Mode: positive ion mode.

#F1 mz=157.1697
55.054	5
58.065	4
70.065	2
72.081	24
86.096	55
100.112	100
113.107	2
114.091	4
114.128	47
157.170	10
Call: Likely formula C9H20N2 ([M+H]+, ion C9H21N2+). tR 61 s.
Fragment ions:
  55.054: C4H7+
  72.081: C4H10N+ loss of C5H11N
  86.096: C5H12N+ loss of C4H9N
  100.112: C6H14N+ loss of C3H7N
  114.128: C7H16N+ loss of C2H5N
  157.170: C9H21N2+ precursor

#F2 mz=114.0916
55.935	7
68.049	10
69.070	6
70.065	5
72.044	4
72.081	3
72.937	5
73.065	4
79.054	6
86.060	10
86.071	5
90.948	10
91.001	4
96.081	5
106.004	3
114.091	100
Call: Ion formula probably C6H12NO+. tR 63 s.
Fragment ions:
  68.049: C4H6N+ loss of C2H6O
  69.070: C5H9+ loss of CH3NO
  70.065: C4H8N+ loss of C2H4O
  72.044: C3H6NO+ loss of C3H6
  72.081: C4H10N+ loss of C2H2O
  73.065: C4H9O+ loss of C2H3N
  79.054: C6H7+ loss of H2O + NH3
  86.060: C4H8NO+ loss of C2H4
  96.081: C6H10N+ loss of H2O
  114.091: C6H12NO+ precursor

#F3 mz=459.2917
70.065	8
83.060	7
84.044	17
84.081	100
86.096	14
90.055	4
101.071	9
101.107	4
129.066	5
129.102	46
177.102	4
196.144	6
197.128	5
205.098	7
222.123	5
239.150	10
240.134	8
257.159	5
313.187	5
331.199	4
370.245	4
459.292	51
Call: Likely formula C20H38N6O6 ([M+H]+, ion C20H39N6O6+). tR 65 s.
Fragment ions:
  70.065: C4H8N+
  83.060: C4H7N2+
  84.044: C4H6NO+
  84.081: C5H10N+
  86.096: C5H12N+
  90.055: C3H8NO2+
  101.071: C4H9N2O+
  129.066: C5H9N2O2+
  129.102: C6H13N2O+
  196.144: C10H18N3O+
  197.128: C10H17N2O2+
  205.098: C11H13N2O2+
  222.123: C11H16N3O2+
  240.134: C11H18N3O3+
  313.187: C14H25N4O4+
  370.245: C17H32N5O4+ loss of C3H7NO2
  459.292: C20H39N6O6+ precursor
Possible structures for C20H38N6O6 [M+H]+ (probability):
  CC(C)CC(NC(=O)C(CCC(N)=O)NC(=O)C(N)CCCCN)C(=O)NC(C)C(=O)O (in silico): 0.11
  CCC(C)C(NC(=O)C(CCC(N)=O)NC(=O)C(N)CCCCN)C(=O)NC(C)C(=O)O (in silico): 0.04
  other: 0.85

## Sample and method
Organism or sample type: Mus musculus
Instrument: Q Exactive
Genotype: wild type
Material: feces
Extract: 70% methanol
Title: BAAT knockout mouse metabolome
Repository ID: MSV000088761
